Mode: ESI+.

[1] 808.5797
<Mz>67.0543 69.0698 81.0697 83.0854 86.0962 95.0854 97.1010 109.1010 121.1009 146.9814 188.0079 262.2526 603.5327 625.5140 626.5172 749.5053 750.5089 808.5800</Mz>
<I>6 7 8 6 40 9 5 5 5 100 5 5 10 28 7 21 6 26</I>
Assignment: Ion formula C44H84NNaO8P+; adduct and structure open. Class: Glycerophospholipids. Estimated probability 0.99. RT 723 s.

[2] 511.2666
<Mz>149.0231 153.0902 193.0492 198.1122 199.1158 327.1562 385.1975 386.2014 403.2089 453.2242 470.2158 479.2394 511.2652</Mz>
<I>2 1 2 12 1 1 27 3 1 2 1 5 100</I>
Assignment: C28H40NaO7+; most likely C28H40O7 as [M+Na]+. No structure assigned. Estimated probability 0.93. RT 297 s.

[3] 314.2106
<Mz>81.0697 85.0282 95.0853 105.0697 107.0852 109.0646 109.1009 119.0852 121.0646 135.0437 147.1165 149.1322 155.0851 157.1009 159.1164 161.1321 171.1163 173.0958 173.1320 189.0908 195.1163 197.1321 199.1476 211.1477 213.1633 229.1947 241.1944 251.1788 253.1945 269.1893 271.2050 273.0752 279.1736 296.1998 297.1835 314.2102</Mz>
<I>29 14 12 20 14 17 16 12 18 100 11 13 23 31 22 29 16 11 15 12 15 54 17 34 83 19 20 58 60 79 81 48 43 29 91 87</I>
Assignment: Ion formula C20H28NO2+; adduct and structure open. Estimated probability 0.97. RT 323 s.

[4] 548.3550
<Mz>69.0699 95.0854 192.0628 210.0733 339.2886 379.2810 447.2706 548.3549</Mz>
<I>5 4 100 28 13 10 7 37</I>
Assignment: C29H51NNaO7+; most likely C29H51NO7 as [M+Na]+. No structure assigned. Estimated probability 0.94. RT 521 s.

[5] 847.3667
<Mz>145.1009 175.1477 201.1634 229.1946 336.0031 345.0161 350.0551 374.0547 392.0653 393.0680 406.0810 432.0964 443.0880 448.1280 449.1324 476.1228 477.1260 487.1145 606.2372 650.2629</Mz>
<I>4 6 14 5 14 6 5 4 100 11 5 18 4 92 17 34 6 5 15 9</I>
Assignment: Not annotated. RT 451 s.

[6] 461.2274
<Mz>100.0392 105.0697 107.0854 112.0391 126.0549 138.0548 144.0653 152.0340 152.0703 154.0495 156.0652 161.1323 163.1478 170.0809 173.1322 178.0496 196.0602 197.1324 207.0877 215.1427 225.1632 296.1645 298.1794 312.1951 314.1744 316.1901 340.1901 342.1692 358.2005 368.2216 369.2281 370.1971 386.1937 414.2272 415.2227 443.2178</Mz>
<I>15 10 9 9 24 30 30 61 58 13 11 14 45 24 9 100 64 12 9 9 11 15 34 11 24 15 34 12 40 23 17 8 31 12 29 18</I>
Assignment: Best ion formula, uncertain: C24H33N2O7+. Estimated probability 0.62. RT 370 s.

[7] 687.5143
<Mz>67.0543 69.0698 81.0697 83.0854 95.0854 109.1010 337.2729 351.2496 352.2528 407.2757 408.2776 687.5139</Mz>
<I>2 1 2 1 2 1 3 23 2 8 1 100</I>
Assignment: C40H72NaO7+; most likely C40H72O7 as [M+Na]+. No structure assigned. This ion alone may not settle the call. Estimated probability 0.91. RT 600 s.

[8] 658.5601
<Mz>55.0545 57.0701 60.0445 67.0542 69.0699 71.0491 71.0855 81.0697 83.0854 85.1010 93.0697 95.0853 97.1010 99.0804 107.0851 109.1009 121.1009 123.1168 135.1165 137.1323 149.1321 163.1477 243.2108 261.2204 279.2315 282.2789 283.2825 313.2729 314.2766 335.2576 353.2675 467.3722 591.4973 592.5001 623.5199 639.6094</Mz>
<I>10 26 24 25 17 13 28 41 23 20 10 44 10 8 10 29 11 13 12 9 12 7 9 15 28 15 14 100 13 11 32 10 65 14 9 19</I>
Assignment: Ion formula C38H76NO7+; adduct and structure open. Estimated probability 0.99. RT 619 s.

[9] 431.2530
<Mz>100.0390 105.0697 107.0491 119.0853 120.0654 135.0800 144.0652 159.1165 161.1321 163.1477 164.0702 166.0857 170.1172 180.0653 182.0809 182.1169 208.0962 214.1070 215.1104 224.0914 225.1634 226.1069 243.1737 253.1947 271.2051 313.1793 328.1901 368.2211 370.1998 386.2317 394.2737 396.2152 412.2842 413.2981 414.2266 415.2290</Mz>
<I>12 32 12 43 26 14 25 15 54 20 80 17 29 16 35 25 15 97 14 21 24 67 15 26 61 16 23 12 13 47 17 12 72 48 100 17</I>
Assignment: Ion formula C24H35N2O5+; adduct and structure open. Estimated probability 0.97. RT 356 s.

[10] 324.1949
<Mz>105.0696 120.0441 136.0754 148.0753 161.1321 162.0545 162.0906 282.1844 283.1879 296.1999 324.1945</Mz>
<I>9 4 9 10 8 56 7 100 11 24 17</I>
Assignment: Ion formula C21H26NO2+; adduct and structure open. Estimated probability 0.99. RT 313 s.

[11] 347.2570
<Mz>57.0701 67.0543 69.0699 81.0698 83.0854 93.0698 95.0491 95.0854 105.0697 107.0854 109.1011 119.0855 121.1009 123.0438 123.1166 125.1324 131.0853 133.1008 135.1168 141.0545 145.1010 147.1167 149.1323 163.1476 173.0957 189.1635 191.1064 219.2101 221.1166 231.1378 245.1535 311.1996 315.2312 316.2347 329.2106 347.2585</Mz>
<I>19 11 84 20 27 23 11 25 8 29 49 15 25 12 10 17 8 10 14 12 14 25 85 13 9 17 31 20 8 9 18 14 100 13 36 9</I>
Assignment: Ion formula C22H35O3+; adduct and structure open. Estimated probability 1.00. RT 512 s.

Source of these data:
Species: Alternaria
Acquired on: Q Exactive
Sample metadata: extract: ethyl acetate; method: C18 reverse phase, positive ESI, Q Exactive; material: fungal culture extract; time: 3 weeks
Data set: Chemical and Genetic Fungal Diversity
Keywords: LCMS, ALTERNARIA
